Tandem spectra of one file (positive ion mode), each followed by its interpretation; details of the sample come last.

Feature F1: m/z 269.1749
71.0495 (8, C4H7O+), 93.0700 (7, C7H9+), 107.0856 (8, C8H11+), 109.0650 (15, C7H9O+), 109.1014 (10, C8H13+), 119.0858 (16, C9H11+), 121.1013 (10, C9H13+), 123.0807 (43, C8H11O+), 125.0964 (8, C8H13O+), 127.1120 (25, C8H15O+), 137.0964 (18, C9H13O+), 145.1014 (12, C11H13+), 147.0808 (10, C10H11O+), 155.1069 (11, C9H15O2+), 165.0912 (19, C10H13O2+), 183.1019 (100, C10H15O3+ (loss of C5H10O)), 184.1053 (10), 233.1538 (35, C15H21O2+ (loss of 2 H2O)), 234.1577 (8), 251.1643 (10, C15H23O3+ (loss of H2O)), 253.1437 (8, C14H21O4+ (loss of CH4)), 269.1745 (18, C15H25O4+ (precursor))
ID: The ion is C15H25O4+. Estimated probability 1.00. RT 3.4 min.

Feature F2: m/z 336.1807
85.0649 (5, C5H9O+), 99.0442 (7, C5H7O2+), 99.0805 (6, C6H11O+), 107.0857 (5, C8H11+), 109.0648 (5, C7H9O+), 123.0806 (5, C8H11O+), 125.0964 (4, C8H13O+), 130.0654 (42, C9H8N+), 131.0687 (4), 133.1017 (5, C10H13+), 146.0969 (5, C10H12N+), 176.0709 (100, C10H10NO2+), 177.0743 (10), 192.1023 (6, C11H14NO2+), 207.1133 (7), 222.0763 (29, C11H12NO4+), 223.0797 (5), 257.1287 (8), 290.1750 (21, C17H24NO3+ (loss of CH2O2)), 318.1337 (4), 319.1900 (4), 336.1853 (12)
ID: Ion C18H26NO5+, likely [M+H]+ of C18H25NO5; structure open. Class: Carboxylic acids and derivatives. Estimated probability 0.95. RT 3.4 min.
Ranked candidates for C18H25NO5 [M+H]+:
  CCCCCC(=O)CC(NC(Cc1ccccc1)C(=O)O)C(=O)O (in silico), p=17%
  something else, p=83%

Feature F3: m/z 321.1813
55.0548 (12, C4H7+), 83.0857 (17, C6H11+), 108.0809 (54, C7H10N+), 126.0916 (41, C7H12NO+), 134.0967 (5, C9H12N+), 136.0760 (15, C8H10NO+), 150.0916 (76, C9H12NO+), 151.0948 (7), 168.1021 (100, C9H14NO2+), 169.1054 (9), 178.0865 (55, C10H12NO2+), 179.0899 (6), 196.0973 (29, C10H14NO3+), 233.1650 (6, C14H21N2O+ (loss of C3H4O3)), 275.1754 (36, C16H23N2O2+ (loss of CH2O2)), 276.1787 (6), 277.1549 (9, C15H21N2O3+ (loss of C2H4O)), 293.1859 (9, C16H25N2O3+ (loss of CO)), 303.1704 (30, C17H23N2O3+ (loss of H2O)), 304.1740 (7), 305.1498 (11, C16H21N2O4+ (loss of CH4)), 321.1812 (8, C17H25N2O4+ (precursor))
ID: Ion C17H25N2O4+, likely [M+H]+ of C17H24N2O4; structure open. Estimated probability 0.92. RT 3.3 min.

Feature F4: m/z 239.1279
59.0496 (3), 105.0336 (100, C7H5O+), 106.0370 (8), 163.0754 (89, C10H11O2+ (loss of C3H8O2)), 164.0789 (11)
ID: Ion C13H19O4+, likely [M+H]+ of C13H18O4; structure open. Class: Benzene and substituted derivatives. Estimated probability 0.96. RT 3.8 min.

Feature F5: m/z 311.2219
71.0494 (34, C4H7O+), 85.0649 (26, C5H9O+), 93.0699 (22, C7H9+), 99.0441 (28, C5H7O2+), 99.0805 (28, C6H11O+), 105.0700 (46, C8H9+), 107.0856 (75, C8H11+), 109.1013 (40, C8H13+), 123.0806 (37, C8H11O+), 125.0963 (56, C8H13O+), 127.1119 (69, C8H15O+), 133.1014 (26, C10H13+), 151.1119 (22, C10H15O+), 155.1068 (43, C9H15O2+), 156.0115 (27), 156.0768 (34), 175.1483 (60, C13H19+), 189.1276 (36), 193.1591 (100, C13H21O+), 211.1695 (80, C13H23O2+), 275.2006 (31, C18H27O2+ (loss of 2 H2O)), 293.2111 (30, C18H29O3+ (loss of H2O))
ID: The ion is C18H31O4+. Estimated probability 1.00. RT 3.5 min.

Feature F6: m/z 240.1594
83.0493 (26, C5H7O+), 95.0855 (37, C7H11+), 97.0649 (20, C6H9O+), 99.0442 (34, C5H7O2+), 105.0338 (21, C7H5O+), 107.0858 (24, C8H11+), 109.0650 (29, C7H9O+), 111.0807 (33, C7H11O+), 119.0857 (20, C9H11+), 123.0807 (47, C8H11O+), 123.1171 (30, C9H15+), 125.0962 (20, C8H13O+), 141.0914 (32, C8H13O2+ (loss of C5H9NO)), 154.1228 (75, C9H16NO+ (loss of C4H6O2)), 163.1120 (21, C11H15O+ (loss of C2H7NO2)), 194.1543 (29, C12H20NO+ (loss of CH2O2)), 196.1336 (22, C11H18NO2+ (loss of C2H4O)), 205.1226 (20, C13H17O2+ (loss of H2O + NH3)), 222.1490 (100, C13H20NO2+ (loss of H2O)), 223.1331 (26, C13H19O3+ (loss of NH3)), 223.1698 (20), 240.1596 (72, C13H22NO3+ (precursor))
ID: The ion is C13H22NO3+. Estimated probability 0.99. RT 3.3 min.

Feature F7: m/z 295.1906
93.0700 (60, C7H9+), 95.0492 (70, C6H7O+), 95.0856 (62, C7H11+), 99.0442 (64, C5H7O2+), 101.0598 (76, C5H9O2+), 109.0650 (91, C7H9O+), 111.0806 (66, C7H11O+), 119.0858 (63, C9H11+), 123.0806 (78, C8H11O+), 125.0964 (100, C8H13O+), 133.1014 (60, C10H13+), 135.0807 (70, C9H11O+), 149.0963 (79, C10H13O+), 153.0912 (73, C9H13O2+), 159.1168 (62, C12H15+), 165.0909 (67, C10H13O2+), 167.1069 (86, C10H15O2+), 183.1020 (87, C10H15O3+), 195.1023 (72, C11H15O3+), 209.1177 (72, C12H17O3+ (loss of C5H10O)), 219.1381 (66, C14H19O2+ (loss of C3H8O2)), 277.1797 (87, C17H25O3+ (loss of H2O))
ID: The ion is C17H27O4+. Estimated probability 1.00. RT 3.4 min.

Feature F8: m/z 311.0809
92.0495 (14, C6H6N+), 108.0445 (26, C6H6NO+), 154.0612 (2, C6H8N3O2+), 155.0691 (4), 156.0115 (52, C6H6NO2S+), 156.0769 (59, C6H10N3O2+), 157.0149 (3), 157.0800 (4), 218.0231 (9, C6H8N3O4S+ (loss of C6H7N)), 230.0797 (2), 245.1034 (15, C12H13N4O2+ (loss of H2O2S)), 246.1077 (2), 295.1078 (2), 311.0810 (100, C12H15N4O4S+ (precursor))
ID: Level 2: Sulfadimethoxine | C12H14N4O4S | [M+H]+ | COc1cc(NS(=O)(=O)c2ccc(N)cc2)nc(OC)n1 Could also be Sulfadoxine (COc1ncnc(NS(=O)(=O)c2ccc(N)cc2)c1OC). Class: Benzenoids / Benzene and substituted derivatives. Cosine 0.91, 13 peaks. RT 3.4 min.

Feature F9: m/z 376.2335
55.0547 (17, C4H7+), 59.0496 (100, C3H7O+), 81.0701 (18, C6H9+), 83.0493 (17, C5H7O+), 83.0857 (29, C6H11+), 95.0492 (30, C6H7O+), 97.0649 (17, C6H9O+), 97.1014 (20, C7H13+), 99.0442 (31, C5H7O2+), 101.0599 (17, C5H9O2+), 107.0857 (24, C8H11+), 109.0650 (24, C7H9O+), 111.0806 (26, C7H11O+), 123.0806 (21, C8H11O+), 125.0600 (18, C7H9O2+), 125.0964 (48, C8H13O+), 143.0706 (34, C7H11O3+), 143.1071 (21, C8H15O2+), 153.0915 (28, C9H13O2+), 245.1382 (17, C12H21O5+), 341.1956 (16, C18H29O6+ (loss of H2O + NH3)), 359.2056 (27)
ID: Ion C18H34NO7+, likely [M+NH4]+ of C18H30O7; structure open. Estimated probability 0.97. RT 3.5 min.

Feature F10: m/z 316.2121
71.0494 (40, C4H7O+), 81.0701 (12, C6H9+), 99.0441 (100, C5H7O2+), 107.0494 (7, C7H7O+), 107.0858 (10, C8H11+), 109.0652 (12, C7H9O+), 123.0808 (11, C8H11O+), 127.1120 (43, C8H15O+), 135.0810 (7, C9H11O+), 137.0966 (9, C9H13O+), 149.0602 (12, C9H9O2+), 151.1123 (8, C10H15O+), 155.1068 (41, C9H15O2+), 165.0915 (10, C10H13O2+), 177.0914 (18), 183.1020 (12, C10H15O3+), 195.1021 (28), 245.1536 (23, C16H21O2+ (loss of H9NO3)), 263.1642 (34, C16H23O3+ (loss of 2 H2O + NH3)), 281.1748 (83, C16H25O4+ (loss of H2O + NH3)), 282.1781 (14), 299.1491 (22)
ID: Ion C16H30NO5+, likely [M+NH4]+ of C16H26O5; structure open. Estimated probability 0.97. RT 3.6 min.

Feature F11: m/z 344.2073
71.0494 (20, C4H7O+), 81.0701 (21, C6H9+), 95.0856 (23, C7H11+), 97.0649 (20, C6H9O+), 99.0442 (26, C5H7O2+), 107.0858 (22, C8H11+), 111.0805 (23, C7H11O+), 121.1015 (27, C9H13+), 123.0806 (39, C8H11O+), 125.0963 (23, C8H13O+), 127.1121 (26, C8H15O+), 151.1118 (22, C10H15O+), 155.1068 (30, C9H15O2+), 163.1118 (69, C11H15O+), 183.1020 (100, C10H15O3+), 249.1851 (65, C16H25O2+ (loss of CH5NO4)), 273.1485 (26, C17H21O3+ (loss of H9NO3)), 291.1591 (24, C17H23O4+ (loss of 2 H2O + NH3)), 291.1956 (30), 309.1703 (32, C17H25O5+ (loss of H2O + NH3)), 309.2058 (22), 327.1805 (73, C17H27O6+ (loss of NH3))
ID: Ion C17H30NO6+, likely [M+NH4]+ of C17H26O6; structure open. Estimated probability 0.75. RT 3.7 min.

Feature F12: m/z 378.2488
55.0548 (8, C4H7+), 59.0496 (100, C3H7O+), 71.0495 (3), 81.0701 (4), 83.0493 (11, C5H7O+), 83.0856 (3), 85.0651 (4), 95.0856 (5, C7H11+), 97.0649 (3), 99.0440 (5, C5H7O2+), 101.0599 (13, C5H9O2+), 107.0855 (4), 109.0650 (4, C7H9O+), 110.0966 (8), 123.0807 (5, C8H11O+), 125.0963 (4, C8H13O+), 149.0965 (3), 343.2115 (5, C18H31O6+ (loss of H2O + NH3))
ID: Ion C18H36NO7+, likely [M+NH4]+ of C18H32O7; structure open. Estimated probability 0.97. RT 3.4 min.

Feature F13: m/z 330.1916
97.0648 (20, C6H9O+), 99.0441 (16, C5H7O2+), 109.1015 (15, C8H13+), 111.0805 (16, C7H11O+), 121.1014 (16, C9H13+), 123.0807 (22, C8H11O+), 125.0963 (16, C8H13O+), 127.0756 (45, C7H11O2+), 127.1120 (15, C8H15O+), 139.0757 (15, C8H11O2+), 141.0913 (26, C8H13O2+), 149.0600 (36, C9H9O2+), 155.1071 (16, C9H15O2+), 157.0860 (14, C8H13O3+), 169.0861 (100, C9H13O3+), 173.0809 (16, C8H13O4+), 209.1175 (32, C12H17O3+), 249.1493 (17, C15H21O3+ (loss of CH7NO3)), 267.1590 (31, C15H23O4+ (loss of CH5NO2)), 277.1799 (14), 295.1910 (24), 313.1649 (43, C16H25O6+ (loss of NH3))
ID: Ion C16H28NO6+, likely [M+NH4]+ of C16H24O6; structure open. Estimated probability 0.90. RT 3.5 min.

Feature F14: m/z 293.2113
71.0494 (49, C4H7O+), 85.0649 (31, C5H9O+), 93.0699 (33, C7H9+), 95.0856 (30, C7H11+), 99.0442 (30, C5H7O2+), 105.0700 (58, C8H9+), 107.0856 (100, C8H11+), 109.1012 (27, C8H13+), 119.0858 (28, C9H11+), 121.1014 (26, C9H13+), 123.0806 (61, C8H11O+), 125.0964 (65, C8H13O+), 127.1120 (75, C8H15O+), 133.1013 (29, C10H13+), 147.1169 (30, C11H15+), 151.1120 (26, C10H15O+), 155.1068 (57, C9H15O2+), 175.1484 (53, C13H19+), 189.1278 (39, C13H17O+), 193.1591 (66, C13H21O+), 211.1694 (37, C13H23O2+ (loss of C5H6O)), 275.2007 (27, C18H27O2+ (loss of H2O))
ID: The ion is C18H29O3+. Estimated probability 1.00. RT 3.5 min.

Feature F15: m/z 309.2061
83.0493 (100, C5H7O+), 85.0649 (34, C5H9O+), 95.0855 (19, C7H11+), 99.0441 (34, C5H7O2+), 99.0805 (19, C6H11O+), 107.0858 (21, C8H11+), 109.0650 (26, C7H9O+), 109.1015 (22, C8H13+), 119.0859 (21, C9H11+), 121.1014 (20, C9H13+), 123.0806 (34, C8H11O+), 125.0964 (35, C8H13O+), 127.1120 (24, C8H15O+), 133.1015 (19, C10H13+), 145.1013 (19, C11H13+), 149.0964 (31, C10H13O+), 153.0914 (25, C9H13O2+), 163.1118 (35, C11H15O+), 210.1125 (20), 273.1853 (19, C18H25O2+ (loss of 2 H2O)), 291.1955 (22, C18H27O3+ (loss of H2O)), 309.2048 (22, C18H29O4+ (precursor))
ID: The ion is C18H29O4+. Estimated probability 1.00. RT 3.7 min.

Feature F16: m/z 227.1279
67.0546 (6, C5H7+), 79.0545 (12, C6H7+), 81.0701 (12, C6H9+), 83.0857 (7, C6H11+), 90.9767 (9), 93.0700 (20, C7H9+), 95.0856 (30, C7H11+), 99.0442 (5, C5H7O2+), 107.0493 (6, C7H7O+), 107.0857 (20, C8H11+), 109.1014 (6, C8H13+), 119.0858 (11, C9H11+), 121.1014 (17, C9H13+), 133.1015 (5, C10H13+ (loss of C2H6O4)), 135.1171 (66, C10H15+ (loss of C2H4O4)), 136.1205 (7), 145.1015 (33, C11H13+ (loss of CH6O4)), 163.1119 (100, C11H15O+ (loss of CH2O2 + H2O)), 164.1153 (13), 181.1225 (18, C11H17O2+ (loss of CH2O2)), 209.1176 (12, C12H17O3+ (loss of H2O)), 227.1280 (100, C12H19O4+ (precursor))
ID: The ion is C12H19O4+. Estimated probability 1.00. RT 3.6 min.

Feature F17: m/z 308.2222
71.0495 (2, C4H7O+), 86.0965 (2, C5H12N+), 95.0491 (1, C6H7O+), 95.0855 (2, C7H11+), 99.0441 (3, C5H7O2+), 101.0598 (2, C5H9O2+), 107.0856 (2, C8H11+), 109.0649 (2, C7H9O+), 119.0857 (2, C9H11+), 121.1013 (2, C9H13+), 123.0806 (3, C8H11O+), 125.0963 (3, C8H13O+), 126.1279 (2, C8H16N+), 127.1119 (1, C8H15O+), 141.0701 (5, C11H9+), 163.1115 (2, C11H15O+), 183.1019 (2, C10H15O3+), 205.1228 (2, C13H17O2+), 290.2115 (22, C18H28NO2+ (loss of H2O)), 291.1956 (2, C18H27O3+ (loss of NH3)), 291.2150 (4), 308.2221 (100, C18H30NO3+ (precursor))
ID: The ion is C18H30NO3+. Estimated probability 1.00. RT 3.5 min.

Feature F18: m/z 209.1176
55.0547 (17, C4H7+), 67.0546 (22, C5H7+), 79.0544 (46, C6H7+), 81.0701 (35, C6H9+), 83.0857 (22, C6H11+), 93.0700 (74, C7H9+), 95.0493 (13, C6H7O+), 95.0856 (78, C7H11+), 99.0441 (17, C5H7O2+), 105.0337 (27, C7H5O+), 105.0701 (17, C8H9+), 107.0493 (17, C7H7O+), 107.0857 (60, C8H11+), 117.0701 (18, C9H9+ (loss of C3H8O3)), 119.0858 (26, C9H11+ (loss of C3H6O3)), 121.0650 (15, C8H9O+ (loss of C4H8O2)), 121.1014 (28, C9H13+ (loss of C3H4O3)), 133.1014 (16, C10H13+ (loss of C2H4O3)), 135.1171 (100, C10H15+ (loss of C2H2O3)), 145.1014 (69, C11H13+ (loss of CH2O2 + H2O)), 149.0599 (64, C9H9O2+ (loss of C3H8O)), 163.1118 (85, C11H15O+ (loss of CH2O2))
ID: The ion is C12H17O3+. Estimated probability 1.00. RT 3.6 min.

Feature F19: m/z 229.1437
67.0546 (7, C5H7+), 69.0702 (5, C5H9+), 81.0701 (23, C6H9+), 91.0543 (8, C7H7+), 105.0700 (17, C8H9+), 107.0857 (7, C8H11+), 109.0649 (6, C7H9O+), 119.0858 (14, C9H11+), 121.1014 (19, C9H13+), 123.1170 (17, C9H15+), 137.0964 (6), 147.1171 (94, C11H15+ (loss of CH6O4)), 148.1204 (10), 157.1012 (14, C12H13+ (loss of H8O4)), 165.1276 (40, C11H17O+ (loss of CH2O2 + H2O)), 166.1308 (6), 175.1119 (21, C12H15O+ (loss of 3 H2O)), 177.1277 (8), 193.1229 (9, C12H17O2+ (loss of 2 H2O)), 195.1384 (21), 211.1331 (13), 229.1436 (100, C12H21O4+ (precursor))
ID: Level 3: C12H20O4 | [M+H]+ | FA 12:2;O2 or isomer. Only the carbons, unsaturation and extra oxygens of the chain are known. Belongs to fatty acid. RT 3.7 min.

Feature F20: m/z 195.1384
58.0656 (13), 73.0287 (24, C3H5O2+), 81.0700 (11, C6H9+), 85.0649 (15, C5H9O+), 89.0597 (57), 93.0701 (17, C7H9+), 95.0856 (18, C7H11+), 107.0857 (23, C8H11+ (loss of C4H8O2)), 109.0651 (11, C7H9O+ (loss of C5H10O)), 109.1013 (12, C8H13+ (loss of C4H6O2)), 119.0857 (20, C9H11+ (loss of C3H8O2)), 121.1014 (61, C9H13+ (loss of C3H6O2)), 131.9512 (13), 133.0861 (10), 135.0443 (22), 135.1170 (27, C10H15+ (loss of C2H4O2)), 137.0964 (100, C9H13O+ (loss of C3H6O)), 149.1327 (23, C11H17+ (loss of CH2O2)), 149.9617 (11), 177.1275 (28, C12H17O+ (loss of H2O)), 177.1390 (11), 195.1384 (37, C12H19O2+ (precursor))
ID: The ion is C12H19O2+. Estimated probability 1.00. RT 3.6 min.

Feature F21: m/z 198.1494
67.0546 (3, C5H7+), 71.0494 (4, C4H7O+), 85.0286 (2), 86.0602 (64, C4H8NO+), 87.0636 (2), 93.0700 (2), 95.0856 (10, C7H11+), 98.0602 (14, C5H8NO+), 100.0759 (4, C5H10NO+ (loss of C6H10O)), 121.1015 (2), 123.0807 (2), 128.9509 (2), 180.1386 (2), 198.1494 (100, C11H20NO2+ (precursor))
ID: The ion is C11H20NO2+. Estimated probability 0.99. RT 3.6 min.

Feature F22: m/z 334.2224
71.0495 (17, C4H7O+), 81.0702 (23, C6H9+), 85.0650 (32, C5H9O+), 95.0856 (15, C7H11+), 97.0649 (13, C6H9O+), 97.1012 (13, C7H13+), 99.0441 (16, C5H7O2+), 107.0857 (39, C8H11+), 109.0650 (20, C7H9O+), 111.0806 (44, C7H11O+), 123.0807 (20, C8H11O+), 125.0963 (50, C8H13O+), 135.0806 (18, C9H11O+), 139.0758 (20, C8H11O2+), 143.1072 (14, C8H15O2+), 151.1118 (14, C10H15O+), 157.0861 (100, C8H13O3+), 176.0712 (24, C10H10NO2+), 257.1649 (31), 258.1684 (15), 299.2006 (14), 317.2108 (13)
ID: The ion is C16H32NO6+. Another ion of the same compound would help confirm this. Estimated probability 0.91. RT 3.5 min.

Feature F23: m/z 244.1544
55.0548 (3), 67.0546 (5, C5H7+), 85.0285 (7, C4H5O2+), 90.0550 (15, C3H8NO2+), 93.0700 (8, C7H9+), 95.0856 (35, C7H11+), 99.0441 (3), 109.1014 (17, C8H13+), 113.0598 (4, C6H9O2+), 119.0858 (16, C9H11+), 137.0965 (25, C9H13O+), 155.1068 (100, C9H15O2+ (loss of C3H7NO2)), 156.1101 (9)
ID: The ion is C12H22NO4+. Estimated probability 1.00. RT 3.4 min.

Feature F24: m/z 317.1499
81.0701 (3), 134.0605 (4, C8H8NO+), 152.0708 (9, C8H10NO2+), 213.2047 (4), 229.1338 (100, C14H17N2O+ (loss of C3H4O3)), 230.1375 (12), 243.1493 (5, C15H19N2O+ (loss of C2H2O3)), 245.1286 (4), 255.1493 (15, C16H19N2O+ (loss of CH2O3)), 257.1287 (48, C15H17N2O2+ (loss of C2H4O2)), 258.1316 (7), 271.1443 (51, C16H19N2O2+ (loss of CH2O2)), 272.1477 (9), 289.1549 (70, C16H21N2O3+ (loss of CO)), 290.1585 (13), 299.1393 (53, C17H19N2O3+ (loss of H2O)), 300.1425 (11), 317.1499 (20, C17H21N2O4+ (precursor))
ID: Ion C17H21N2O4+, likely [M+H]+ of C17H20N2O4; structure open. Class: Tetrapyrroles and derivatives. Estimated probability 0.84. RT 3.8 min.
Ranked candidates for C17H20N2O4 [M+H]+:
  CCC1=C(C)C(=O)NC1=Cc1[nH]c(C=O)c(CCC(=O)O)c1C (in silico), p=11%
  CCC1=C(C)C(=Cc2[nH]c(C=O)c(CCC(=O)O)c2C)NC1=O (in silico), p=5%
  something else, p=84%

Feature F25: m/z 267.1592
81.0701 (10, C6H9+), 93.0700 (11, C7H9+), 95.0856 (10, C7H11+), 99.0440 (15, C5H7O2+), 101.0598 (10, C5H9O2+), 107.0857 (14, C8H11+), 119.0857 (13, C9H11+), 122.0713 (11), 123.0805 (17, C8H11O+), 125.0601 (19, C7H9O2+), 127.0757 (9, C7H11O2+), 137.0966 (17, C9H13O+), 163.1118 (10, C11H15O+), 165.0912 (50, C10H13O2+), 171.1169 (10, C13H15+ (loss of C2H8O4)), 183.1019 (100, C10H15O3+ (loss of C5H8O)), 189.1276 (11, C13H17O+ (loss of C2H6O3)), 191.1067 (15, C12H15O2+ (loss of C3H8O2)), 209.1176 (15, C12H17O3+ (loss of C3H6O)), 231.1382 (9, C15H19O2+ (loss of 2 H2O)), 249.1483 (15, C15H21O3+ (loss of H2O)), 267.1584 (20, C15H23O4+ (precursor))
ID: The ion is C15H23O4+. Estimated probability 1.00. RT 3.6 min.

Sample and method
Species: Homo sapiens
Mass spectrometer: Q Exactive
Study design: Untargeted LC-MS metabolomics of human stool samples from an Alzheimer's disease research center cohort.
This injection: material: stool
Data set: U19 Stanford ADRC Samples
